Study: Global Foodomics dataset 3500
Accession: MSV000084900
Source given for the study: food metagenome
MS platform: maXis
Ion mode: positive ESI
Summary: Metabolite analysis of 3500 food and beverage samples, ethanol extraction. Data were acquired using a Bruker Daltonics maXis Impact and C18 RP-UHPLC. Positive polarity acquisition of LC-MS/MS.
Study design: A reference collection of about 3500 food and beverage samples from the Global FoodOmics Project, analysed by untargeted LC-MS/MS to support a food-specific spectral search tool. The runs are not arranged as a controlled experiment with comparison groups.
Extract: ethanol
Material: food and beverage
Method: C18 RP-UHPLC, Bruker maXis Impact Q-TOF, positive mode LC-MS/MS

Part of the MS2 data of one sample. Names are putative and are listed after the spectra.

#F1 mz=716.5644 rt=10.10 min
peakList = {576.5043: 98, 575.5035: (207, "C37H67O4+ loss of C3H11NO5"), 555.5159: 125, 554.5143: (283, "C34H68NO4+ loss of C6H10O5"), 537.5075: 427, 536.5038: (1000, "C34H66NO3+ loss of C6H12O6"), 518.4914: (89, "C34H64NO2+ loss of C6H14O7"), 282.2794: (213, "C18H36NO+"), 272.2544: 124, 264.2664: 107}
#F2 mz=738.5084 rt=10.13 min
peakList = {602.5275: 50, 601.5197: (160, "C39H69O4+ loss of C2H4NO4P"), 599.4976: 98, 598.4907: 428, 597.4858: (1000, "C39H65O4+ loss of C2H8NO4P"), 306.2798: (110, "C20H36NO+"), 304.2639: (63, "C20H34NO+"), 263.2357: (77, "C18H31O+"), 261.2240: 50, 184.0738: (51, "C5H15NO4P+")}
#F3 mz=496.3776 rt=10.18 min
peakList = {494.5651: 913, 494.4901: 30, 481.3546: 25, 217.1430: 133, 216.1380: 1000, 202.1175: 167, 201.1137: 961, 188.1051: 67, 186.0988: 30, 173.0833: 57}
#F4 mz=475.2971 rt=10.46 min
peakList = {473.3455: 45, 419.2320: 40, 365.1769: 43, 364.1757: 220, 363.1712: (928, "C20H28O4P+ loss of C8H16"), 308.1135: 232, 307.1081: (1000, "C16H20O4P+ loss of C12H24"), 252.0498: 135, 251.0466: (917, "C12H12O4P+"), 151.0733: 36}
#F5 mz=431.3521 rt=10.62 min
peakList = {431.3513: (182, "C28H47O3+ (precursor)"), 207.1012: (187, "C12H15O3+"), 193.0857: (149, "C11H13O3+"), 189.0901: (118, "C12H13O2+"), 179.0700: (112, "C10H11O3+"), 167.0697: (1000, "C9H11O3+"), 165.0913: (174, "C10H13O2+"), 165.0542: (254, "C9H9O3+"), 151.0750: (511, "C9H11O2+"), 137.0592: (169, "C8H9O2+")}
#F6 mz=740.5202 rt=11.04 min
peakList = {737.5089: 31, 601.5067: 94, 600.5072: 499, 599.5028: (1000, "C39H67O4+ loss of C2H8NO4P"), 337.2723: (75, "C21H37O3+"), 306.2710: 49, 263.2375: (109, "C18H31O+"), 177.0529: 56, 163.0402: 43, 95.0852: 33}
#F7 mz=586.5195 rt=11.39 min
peakList = {584.4890: 53, 583.4744: 89, 558.0197: 55, 324.2896: (177, "C20H38NO2+"), 308.2897: 68, 307.2830: 228, 306.2783: (1000, "C20H36NO+")}
#F8 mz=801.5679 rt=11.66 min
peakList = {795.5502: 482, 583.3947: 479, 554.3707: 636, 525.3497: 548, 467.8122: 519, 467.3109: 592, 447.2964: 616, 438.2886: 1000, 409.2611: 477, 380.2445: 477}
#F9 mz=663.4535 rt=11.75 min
peakList = {663.4524: (219, "C42H64O4P+ (precursor)"), 608.3950: 211, 607.3903: (481, "C38H56O4P+ loss of C4H8"), 552.3309: 294, 551.3271: (815, "C34H48O4P+ loss of C8H16"), 496.2704: 375, 495.2654: (1000, "C30H40O4P+ loss of C12H24"), 440.2070: 83, 439.2023: (264, "C26H32O4P+"), 383.1404: (63, "C22H24O4P+")}

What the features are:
F1 (716.5644): C40H78NO9+; most likely C40H77NO9 as [M+H]+. No structure assigned. Class: Sphingolipids.
F2 (738.5084): The ion is C41H73NO8P+. Class: Glycerophospholipids. Confidence 0.99.
F3 (496.3776): Unknown.
F4 (475.2971): C28H44O4P+; most likely C28H43O4P as [M+H]+. No structure assigned. Class: Organic phosphoric acids and derivatives. Confidence 0.90.
Candidates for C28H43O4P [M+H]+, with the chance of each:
  0.30 bis(2,4-ditert-butylphenyl) hydrogen phosphate, CC(C)(C)c1ccc(OP(=O)(O)Oc2ccc(C(C)(C)C)cc2C(C)(C)C)c(C(C)(C)C)c1
  0.07 bis(2,6-ditert-butylphenyl) hydrogen phosphate, CC(C)(C)c1cccc(C(C)(C)C)c1OP(=O)(O)Oc1c(C(C)(C)C)cccc1C(C)(C)C
  0.04 CC(C)(C)CC(C)(C)c1ccc(OP(=O)(O)Oc2ccc(C(C)(C)CC(C)(C)C)cc2)cc1
  0.03 bis(3,5-ditert-butylphenyl) hydrogen phosphate, CC(C)(C)c1cc(OP(=O)(O)Oc2cc(C(C)(C)C)cc(C(C)(C)C)c2)cc(C(C)(C)C)c1
  0.56 none of these
F5 (431.3521): Ion formula probably C28H47O3+. Confidence 0.72.
F6 (740.5202): Fragments are those of a phosphatidylethanolamine. Mass fits PE 36:4, C41H74NO8P, as [M+H]+.
F7 (586.5195): C38H68NO3+; most likely C38H67NO3 as [M+H]+. No structure assigned. Class: Fatty Acyls. Confidence 0.94.
Candidates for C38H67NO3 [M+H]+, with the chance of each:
  0.18 CCCCCC=CCC=CCCCCCCCC(=O)NCCOC(=O)CCCCCCCC=CCC=CCCCCC (in silico)
  0.04 CCCCCC=CCC=CCCCCCCCC(=O)N(CCO)C(=O)CCCCCCCC=CCC=CCCCCC
  0.78 none of these
F8 (801.5679): No confident match or formula.
F9 (663.4535): Level 2: Tris(2,4-di-tert-butylphenyl)phosphate | C42H63O4P | [M+H]+ | C(C)(C)(C)c1cc(C(C)(C)C)ccc1OP(=O)(Oc1ccc(C(C)(C)C)cc1C(C)(C)C)Oc1ccc(C(C)(C)C)cc1C(C)(C)C. Compound class: Organic phosphoric acids and derivatives.
